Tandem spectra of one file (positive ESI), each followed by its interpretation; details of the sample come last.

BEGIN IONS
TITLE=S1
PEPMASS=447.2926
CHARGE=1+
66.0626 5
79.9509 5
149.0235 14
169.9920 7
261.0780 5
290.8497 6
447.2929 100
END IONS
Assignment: No annotation. tR 30.7 min.

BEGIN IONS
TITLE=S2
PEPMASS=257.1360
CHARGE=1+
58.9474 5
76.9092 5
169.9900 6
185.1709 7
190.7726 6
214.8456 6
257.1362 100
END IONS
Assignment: Not annotated. tR 30.8 min.

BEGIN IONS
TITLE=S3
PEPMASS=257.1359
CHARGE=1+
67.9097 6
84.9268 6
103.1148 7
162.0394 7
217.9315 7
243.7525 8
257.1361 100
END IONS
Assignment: No annotation. tR 31.2 min.

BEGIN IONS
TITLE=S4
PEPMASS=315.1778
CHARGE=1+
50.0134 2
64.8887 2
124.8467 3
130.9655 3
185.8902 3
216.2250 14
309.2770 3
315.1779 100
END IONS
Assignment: Unknown. tR 31.4 min.

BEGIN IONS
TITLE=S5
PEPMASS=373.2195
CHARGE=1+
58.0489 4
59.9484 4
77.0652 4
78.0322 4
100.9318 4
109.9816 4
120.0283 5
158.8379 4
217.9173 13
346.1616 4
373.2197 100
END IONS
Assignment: Unknown. tR 31.5 min.

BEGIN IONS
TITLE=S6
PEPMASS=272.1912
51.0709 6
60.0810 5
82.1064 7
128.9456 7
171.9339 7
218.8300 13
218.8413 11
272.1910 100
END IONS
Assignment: Not annotated. tR 31.8 min.

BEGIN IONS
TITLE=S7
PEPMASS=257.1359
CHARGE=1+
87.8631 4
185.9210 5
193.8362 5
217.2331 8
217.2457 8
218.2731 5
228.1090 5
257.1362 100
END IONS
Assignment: Unknown. tR 31.9 min.

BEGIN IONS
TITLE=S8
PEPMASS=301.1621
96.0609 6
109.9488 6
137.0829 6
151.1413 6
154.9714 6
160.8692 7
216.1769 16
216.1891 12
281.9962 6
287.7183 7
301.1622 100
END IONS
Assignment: Not annotated. tR 32.2 min.

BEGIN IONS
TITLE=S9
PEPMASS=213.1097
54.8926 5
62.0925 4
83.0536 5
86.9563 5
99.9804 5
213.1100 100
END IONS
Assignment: No confident match or formula. tR 32.6 min.

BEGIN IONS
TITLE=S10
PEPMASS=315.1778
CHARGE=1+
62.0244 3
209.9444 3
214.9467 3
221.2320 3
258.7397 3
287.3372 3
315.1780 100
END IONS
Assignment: Unassigned. tR 32.9 min.

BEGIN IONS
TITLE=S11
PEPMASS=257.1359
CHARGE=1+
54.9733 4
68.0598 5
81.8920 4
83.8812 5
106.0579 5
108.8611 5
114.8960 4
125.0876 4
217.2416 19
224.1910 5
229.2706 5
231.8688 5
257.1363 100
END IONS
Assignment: No confident match or formula. tR 33.3 min.

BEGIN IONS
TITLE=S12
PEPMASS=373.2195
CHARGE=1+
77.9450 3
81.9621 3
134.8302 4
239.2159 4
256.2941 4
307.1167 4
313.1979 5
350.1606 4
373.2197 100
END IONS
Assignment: Unknown. tR 33.6 min.

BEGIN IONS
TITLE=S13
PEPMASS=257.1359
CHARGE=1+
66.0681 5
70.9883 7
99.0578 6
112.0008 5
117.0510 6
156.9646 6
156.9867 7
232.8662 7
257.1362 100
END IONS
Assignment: Unassigned. tR 34.0 min.

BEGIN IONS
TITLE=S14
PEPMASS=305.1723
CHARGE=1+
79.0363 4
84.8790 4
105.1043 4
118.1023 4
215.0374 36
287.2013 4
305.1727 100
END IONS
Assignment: No annotation. tR 34.4 min.

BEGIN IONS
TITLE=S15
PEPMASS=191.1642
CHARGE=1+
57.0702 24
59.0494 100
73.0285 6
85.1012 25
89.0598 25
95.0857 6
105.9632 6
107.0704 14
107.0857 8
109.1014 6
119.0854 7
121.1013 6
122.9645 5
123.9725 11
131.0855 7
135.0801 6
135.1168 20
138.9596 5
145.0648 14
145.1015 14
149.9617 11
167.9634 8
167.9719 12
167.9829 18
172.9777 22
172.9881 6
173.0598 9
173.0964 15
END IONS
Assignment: Likely formula C10H22O3 ([M+H]+, ion C10H23O3+). Estimated probability 0.93. tR 34.9 min.
Assigned peaks: 57.0702: C4H9+ (C6H14O3 lost); 59.0494: C3H7O+ (C7H16O2 lost); 73.0285: C3H5O2+ (C7H18O lost); 85.1012: C6H13+ (C4H10O3 lost); 89.0598: C4H9O2+ (C6H14O lost); 95.0857: C7H11+ (C3H12O3 lost); 107.0704: C4H11O3+ (C6H12 lost); 107.0857: C8H11+ (C2H12O3 lost); 109.1014: C8H13+ (C2H10O3 lost); 121.1013: C9H13+ (CH10O3 lost)

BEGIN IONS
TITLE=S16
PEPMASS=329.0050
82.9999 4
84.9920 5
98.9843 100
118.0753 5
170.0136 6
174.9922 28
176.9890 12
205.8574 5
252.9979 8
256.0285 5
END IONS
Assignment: No confident match or formula. tR 35.1 min.

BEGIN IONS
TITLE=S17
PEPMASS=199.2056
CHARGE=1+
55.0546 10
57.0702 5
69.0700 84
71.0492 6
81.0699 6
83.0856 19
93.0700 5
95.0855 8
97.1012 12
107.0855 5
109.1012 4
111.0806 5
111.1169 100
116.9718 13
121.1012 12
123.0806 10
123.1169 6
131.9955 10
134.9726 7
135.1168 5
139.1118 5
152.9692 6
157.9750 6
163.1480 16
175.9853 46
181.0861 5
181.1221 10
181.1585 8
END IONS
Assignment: Likely formula C13H26O ([M+H]+, ion C13H27O+). Estimated probability 0.95. tR 35.2 min.
Assigned peaks: 55.0546: C4H7+ (C9H20O lost); 57.0702: C4H9+ (C9H18O lost); 69.0700: C5H9+ (C8H18O lost); 71.0492: C4H7O+ (C9H20 lost); 81.0699: C6H9+ (C7H18O lost); 83.0856: C6H11+ (C7H16O lost); 95.0855: C7H11+ (C6H16O lost); 97.1012: C7H13+ (C6H14O lost); 109.1012: C8H13+ (C5H14O lost); 111.1169: C8H15+ (C5H12O lost)

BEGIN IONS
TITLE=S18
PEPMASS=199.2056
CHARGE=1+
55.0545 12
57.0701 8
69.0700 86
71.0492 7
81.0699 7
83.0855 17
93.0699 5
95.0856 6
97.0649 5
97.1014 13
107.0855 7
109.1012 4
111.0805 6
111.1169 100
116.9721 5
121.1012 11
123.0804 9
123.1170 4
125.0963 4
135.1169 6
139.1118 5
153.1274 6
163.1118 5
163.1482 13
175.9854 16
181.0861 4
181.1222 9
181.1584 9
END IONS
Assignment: Likely formula C13H26O ([M+H]+, ion C13H27O+). Estimated probability 0.96. tR 35.5 min.
Assigned peaks: 55.0545: C4H7+ (C9H20O lost); 57.0701: C4H9+ (C9H18O lost); 69.0700: C5H9+ (C8H18O lost); 71.0492: C4H7O+ (C9H20 lost); 81.0699: C6H9+ (C7H18O lost); 83.0855: C6H11+ (C7H16O lost); 95.0856: C7H11+ (C6H16O lost); 97.1014: C7H13+ (C6H14O lost); 109.1012: C8H13+ (C5H14O lost); 111.1169: C8H15+ (C5H12O lost)

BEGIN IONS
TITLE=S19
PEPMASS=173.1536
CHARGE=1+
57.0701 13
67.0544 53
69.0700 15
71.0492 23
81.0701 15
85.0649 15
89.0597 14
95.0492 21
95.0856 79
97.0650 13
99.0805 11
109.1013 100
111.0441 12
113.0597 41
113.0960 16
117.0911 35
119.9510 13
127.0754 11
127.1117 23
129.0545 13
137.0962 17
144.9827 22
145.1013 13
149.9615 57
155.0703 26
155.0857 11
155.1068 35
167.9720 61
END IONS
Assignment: Likely formula C10H20O2 ([M+H]+, ion C10H21O2+). Estimated probability 0.95. tR 35.8 min.
Assigned peaks: 57.0701: C4H9+ (C6H12O2 lost); 67.0544: C5H7+ (C5H14O2 lost); 69.0700: C5H9+ (C5H12O2 lost); 71.0492: C4H7O+ (C6H14O lost); 81.0701: C6H9+ (C4H12O2 lost); 85.0649: C5H9O+ (C5H12O lost); 95.0856: C7H11+ (C3H10O2 lost); 99.0805: C6H11O+ (C4H10O lost); 109.1013: C8H13+ (C2H8O2 lost); 113.0960: C7H13O+ (C3H8O lost); 117.0911: C6H13O2+ (C4H8 lost); 127.1117: C8H15O+ (C2H6O lost)

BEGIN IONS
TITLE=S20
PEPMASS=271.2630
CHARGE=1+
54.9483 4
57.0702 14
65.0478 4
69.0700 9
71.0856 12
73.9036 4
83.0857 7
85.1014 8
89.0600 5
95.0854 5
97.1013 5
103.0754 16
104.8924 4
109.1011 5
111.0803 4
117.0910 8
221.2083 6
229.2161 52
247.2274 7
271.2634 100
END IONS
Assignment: Likely formula C17H34O2 ([M+H]+, ion C17H35O2+). Class: Fatty Acyls. Estimated probability 0.96. tR 35.8 min.
Candidates for C17H34O2 [M+H]+, with the chance of each: Isopropyl myristate, CCCCCCCCCCCCCC(=O)OC(C)C 26%; Propyl tetradecanoate, CCCCCCCCCCCCCC(=O)OCCC 6%; something else 68%
Assigned peaks: 57.0702: C4H9+; 69.0700: C5H9+; 71.0856: C5H11+; 83.0857: C6H11+ (C11H24O2 lost); 85.1014: C6H13+ (C11H22O2 lost); 95.0854: C7H11+ (C10H24O2 lost); 97.1013: C7H13+ (C10H22O2 lost); 103.0754: C5H11O2+ (C12H24 lost); 109.1011: C8H13+ (C9H22O2 lost); 111.0803: C7H11O+ (C10H24O lost); 117.0910: C6H13O2+ (C11H22 lost); 229.2161: C14H29O2+ (C3H6 lost); 271.2634: C17H35O2+ precursor

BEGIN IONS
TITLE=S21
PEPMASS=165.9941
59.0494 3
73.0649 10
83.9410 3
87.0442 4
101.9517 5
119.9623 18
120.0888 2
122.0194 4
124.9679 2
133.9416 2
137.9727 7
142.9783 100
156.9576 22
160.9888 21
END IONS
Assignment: Unassigned. tR 36.0 min.

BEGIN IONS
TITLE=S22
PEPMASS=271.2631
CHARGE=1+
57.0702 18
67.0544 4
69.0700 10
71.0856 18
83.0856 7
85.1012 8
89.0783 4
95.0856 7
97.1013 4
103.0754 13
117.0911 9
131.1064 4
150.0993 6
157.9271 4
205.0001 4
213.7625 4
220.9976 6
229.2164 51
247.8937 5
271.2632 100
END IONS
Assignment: Likely formula C17H34O2 ([M+H]+, ion C17H35O2+). Class: Fatty Acyls. Estimated probability 0.94. tR 36.1 min.
Candidates for C17H34O2 [M+H]+, with the chance of each: Isopropyl myristate, CCCCCCCCCCCCCC(=O)OC(C)C 25%; Propyl tetradecanoate, CCCCCCCCCCCCCC(=O)OCCC 6%; something else 69%
Assigned peaks: 57.0702: C4H9+; 67.0544: C5H7+; 69.0700: C5H9+; 71.0856: C5H11+; 83.0856: C6H11+ (C11H24O2 lost); 85.1012: C6H13+ (C11H22O2 lost); 95.0856: C7H11+ (C10H24O2 lost); 97.1013: C7H13+ (C10H22O2 lost); 103.0754: C5H11O2+ (C12H24 lost); 117.0911: C6H13O2+ (C11H22 lost); 131.1064: C7H15O2+ (C10H20 lost); 229.2164: C14H29O2+ (C3H6 lost); 271.2632: C17H35O2+ precursor

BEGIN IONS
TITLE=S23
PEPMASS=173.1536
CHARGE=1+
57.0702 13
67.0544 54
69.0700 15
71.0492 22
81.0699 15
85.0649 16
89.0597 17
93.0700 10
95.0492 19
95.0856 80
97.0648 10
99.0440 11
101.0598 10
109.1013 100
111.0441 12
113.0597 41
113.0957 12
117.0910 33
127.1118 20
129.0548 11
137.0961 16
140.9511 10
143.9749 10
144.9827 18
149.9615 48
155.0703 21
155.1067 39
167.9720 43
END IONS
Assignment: Likely formula C10H20O2 ([M+H]+, ion C10H21O2+). Estimated probability 0.95. tR 36.1 min.
Assigned peaks: 57.0702: C4H9+ (C6H12O2 lost); 67.0544: C5H7+ (C5H14O2 lost); 69.0700: C5H9+ (C5H12O2 lost); 71.0492: C4H7O+ (C6H14O lost); 81.0699: C6H9+ (C4H12O2 lost); 85.0649: C5H9O+ (C5H12O lost); 93.0700: C7H9+ (C3H12O2 lost); 95.0856: C7H11+ (C3H10O2 lost); 101.0598: C5H9O2+ (C5H12 lost); 109.1013: C8H13+ (C2H8O2 lost); 113.0957: C7H13O+ (C3H8O lost); 117.0910: C6H13O2+ (C4H8 lost); 127.1118: C8H15O+ (C2H6O lost)

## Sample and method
Source given for the study: environmental samples
Method: laboratory 24
Material: algae extract 5% in marine DOM
Extract: PPL solid-phase extraction
Dataset: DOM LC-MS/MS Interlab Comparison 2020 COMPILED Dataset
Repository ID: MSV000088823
